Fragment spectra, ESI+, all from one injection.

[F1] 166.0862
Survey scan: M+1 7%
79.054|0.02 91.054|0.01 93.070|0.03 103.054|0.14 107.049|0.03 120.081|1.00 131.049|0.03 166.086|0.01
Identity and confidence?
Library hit: Phenylalanine; C9H11NO2; [M+H]+; NC(Cc1ccccc1)C(=O)O. Compound class: Carboxylic acids and derivatives. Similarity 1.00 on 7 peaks. Retention time: 1151 s. CE 50.
Assigned peaks: 166.086: C9H12NO2+ precursor; 131.049: C9H7O+; 120.081: C8H10N+; 107.049: C7H7O+; 103.054: C8H7+; 93.070: C7H9+; 91.054: C7H7+; 79.054: C6H7+

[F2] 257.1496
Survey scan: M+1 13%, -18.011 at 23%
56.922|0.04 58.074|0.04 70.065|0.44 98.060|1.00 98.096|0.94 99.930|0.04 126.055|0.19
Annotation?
The ion is C12H21N2O4+. Class: Carboxylic acids and derivatives. Estimated probability 0.90. Retention time: 1151 s. CE 50.
Assigned peaks: 126.055: C6H8NO2+; 98.096: C6H12N+; 98.060: C5H8NO+; 70.065: C4H8N+
Possible structures for C12H20N2O4 [M+H]+ (probability): CCC(C)C(NC(=O)C1CCCN1C=O)C(=O)O (in silico) (0.06); CC(C)CC(NC(=O)C1CCCN1C=O)C(=O)O (in silico) (0.04); something else (0.90)

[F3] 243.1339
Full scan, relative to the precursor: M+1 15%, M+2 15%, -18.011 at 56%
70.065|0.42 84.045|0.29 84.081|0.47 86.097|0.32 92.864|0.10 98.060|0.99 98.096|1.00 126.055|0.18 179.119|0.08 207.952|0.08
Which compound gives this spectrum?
The ion is C11H19N2O4+. Estimated probability 0.99. Retention time: 1151 s. CE 50.
Assigned peaks: 126.055: C6H8NO2+; 98.096: C6H12N+; 98.060: C5H8NO+; 86.097: C5H12N+; 84.081: C5H10N+; 84.045: C4H6NO+; 70.065: C4H8N+

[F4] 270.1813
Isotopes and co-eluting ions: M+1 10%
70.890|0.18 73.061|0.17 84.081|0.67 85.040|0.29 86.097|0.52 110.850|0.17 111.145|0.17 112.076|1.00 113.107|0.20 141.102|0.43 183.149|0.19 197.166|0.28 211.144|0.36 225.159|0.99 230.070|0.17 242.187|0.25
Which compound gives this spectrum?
The ion is C13H24N3O3+. Class: Carboxylic acids and derivatives. Estimated probability 0.94. Retention time: 1151 s. CE 50.
Assigned peaks: 225.159: C12H21N2O2+; 211.144: C11H19N2O2+; 183.149: C10H19N2O+; 141.102: C7H13N2O+; 113.107: C6H13N2+; 112.076: C6H10NO+; 86.097: C5H12N+; 85.040: C3H5N2O+; 84.081: C5H10N+

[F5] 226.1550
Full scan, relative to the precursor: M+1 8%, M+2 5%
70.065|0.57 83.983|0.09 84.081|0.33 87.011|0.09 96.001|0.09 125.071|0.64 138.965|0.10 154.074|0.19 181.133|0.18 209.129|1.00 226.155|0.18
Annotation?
The ion is C11H20N3O2+. Class: Carboxylic acids and derivatives. Estimated probability 0.99. Retention time: 1151 s. CE 50.
Assigned peaks: 226.155: C11H20N3O2+ precursor; 209.129: C11H17N2O2+; 181.133: C10H17N2O+; 154.074: C7H10N2O2+•; 125.071: C6H9N2O+; 84.081: C5H10N+; 70.065: C4H8N+

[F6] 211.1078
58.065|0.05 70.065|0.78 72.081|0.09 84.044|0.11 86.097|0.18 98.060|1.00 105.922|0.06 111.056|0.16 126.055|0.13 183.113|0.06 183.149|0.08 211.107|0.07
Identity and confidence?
The ion is C10H15N2O3+. Estimated probability 0.99. Retention time: 1151 s. CE 50.
Assigned peaks: 211.107: C10H15N2O3+ precursor; 183.113: C9H15N2O2+; 126.055: C6H8NO2+; 111.056: C5H7N2O+; 98.060: C5H8NO+; 86.097: C5H12N+; 84.044: C4H6NO+; 72.081: C4H10N+; 70.065: C4H8N+; 58.065: C3H8N+
Possible structures for C10H14N2O3 [M+H]+ (probability): Cyclic-Pro-hyp, O=C1C2CC(O)CN2C(=O)C2CCCN12 (0.10); something else (0.90)

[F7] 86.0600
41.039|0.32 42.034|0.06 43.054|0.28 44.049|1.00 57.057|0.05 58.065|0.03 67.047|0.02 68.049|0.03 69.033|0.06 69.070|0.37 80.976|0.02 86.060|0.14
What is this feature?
Ion C4H8NO+, likely [M+H]+ of C4H7NO; structure open. Estimated probability 0.91. Retention time: 1151 s. CE 50.
Assigned peaks: 86.060: C4H8NO+ precursor; 69.033: C4H5O+; 44.049: C2H6N+; 43.054: C3H7+; 42.034: C2H4N+; 41.039: C3H5+
Possible structures for C4H7NO [M+H]+ (probability): pyrrolidin-3-one, O=C1CCNC1 (0.10); 2-methylazetidin-3-one, CC1NCC1=O (0.03); something else (0.87)

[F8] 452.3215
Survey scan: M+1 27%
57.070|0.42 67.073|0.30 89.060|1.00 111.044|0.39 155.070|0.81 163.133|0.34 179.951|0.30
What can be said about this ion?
Bis[2-(2-butoxyethoxy)ethyl] hexandioate, CCCCOCCOCCOC(=O)CCCCC(=O)OCCOCCOCCCC or a close isomer (C22H42O8, [M+NH4]+). Estimated probability 0.91. Retention time: 1152 s. CE 50.
Assigned peaks: 163.133: C8H19O3+; 155.070: C8H11O3+; 111.044: C6H7O2+; 89.060: C4H9O2+; 57.070: C4H9+
Possible structures for C22H42O8 [M+NH4]+ (probability): Bis[2-(2-butoxyethoxy)ethyl] hexandioate, CCCCOCCOCCOC(=O)CCCCC(=O)OCCOCCOCCCC (0.45); something else (0.55)

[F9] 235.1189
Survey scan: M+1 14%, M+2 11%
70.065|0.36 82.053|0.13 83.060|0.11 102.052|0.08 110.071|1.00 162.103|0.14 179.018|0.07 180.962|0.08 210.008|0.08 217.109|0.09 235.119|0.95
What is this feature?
C11H14N4O2, seen as [M+H]+. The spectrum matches Cyclo(his-pro), O=C1NC(Cc2cnc[nH]2)C(=O)N2CCCC12 (MSI level 2). Class: Carboxylic acids and derivatives. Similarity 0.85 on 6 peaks. Retention time: 1152 s. CE 50.
Assigned peaks: 235.119: C11H15N4O2+ precursor; 162.103: C9H12N3+; 110.071: C5H8N3+; 83.060: C4H7N2+; 70.065: C4H8N+

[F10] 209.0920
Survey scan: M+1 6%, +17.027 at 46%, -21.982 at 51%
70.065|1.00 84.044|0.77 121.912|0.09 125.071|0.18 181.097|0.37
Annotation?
The ion is C10H13N2O3+. Class: Carboxylic acids and derivatives. Estimated probability 1.00. Retention time: 1152 s. CE 50.
Assigned peaks: 181.097: C9H13N2O2+; 125.071: C6H9N2O+; 84.044: C4H6NO+; 70.065: C4H8N+
Possible structures (probability): 1,7-diazatricyclo[7.3.0.03,7]dodecane-2,6,8-trione, O=C1C2CCC(=O)N2C(=O)C2CCCN12 as [M+H]+ (0.21); Cyclo(Pro-Glu), O=C(O)CCC1NC(=O)C2CCCN2C1=O as [M+H-H2O]+ (0.10); PyroGlu-Pro, O=C1CCC(C(=O)N2CCCC2C(=O)O)N1 as [M+H-H2O]+ (0.06); something else (0.63)

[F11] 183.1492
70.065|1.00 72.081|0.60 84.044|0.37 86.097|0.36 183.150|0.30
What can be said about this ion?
Ion C10H19N2O+, likely [M+H]+ of C10H18N2O; structure open. Class: Carboxylic acids and derivatives. Estimated probability 0.92. Retention time: 1152 s. CE 50.
Assigned peaks: 183.150: C10H19N2O+ precursor; 86.097: C5H12N+; 84.044: C4H6NO+; 72.081: C4H10N+; 70.065: C4H8N+

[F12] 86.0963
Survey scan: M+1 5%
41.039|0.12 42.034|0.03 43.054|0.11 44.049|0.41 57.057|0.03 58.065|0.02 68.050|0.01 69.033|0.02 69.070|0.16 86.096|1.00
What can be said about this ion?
The ion is C5H12N+. Estimated probability 1.00. Retention time: 1153 s. CE 50.
Assigned peaks: 86.096: C5H12N+ precursor; 69.070: C5H9+; 58.065: C3H8N+; 44.049: C2H6N+; 43.054: C3H7+; 42.034: C2H4N+; 41.039: C3H5+

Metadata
Organism or sample type: Escherichia coli
Acquired on: Thermo Orbitrap Exploris 240
Material: culture supernatant
Strain: clinical isolate
Dose: 4x MIC
Time: 0 h
Data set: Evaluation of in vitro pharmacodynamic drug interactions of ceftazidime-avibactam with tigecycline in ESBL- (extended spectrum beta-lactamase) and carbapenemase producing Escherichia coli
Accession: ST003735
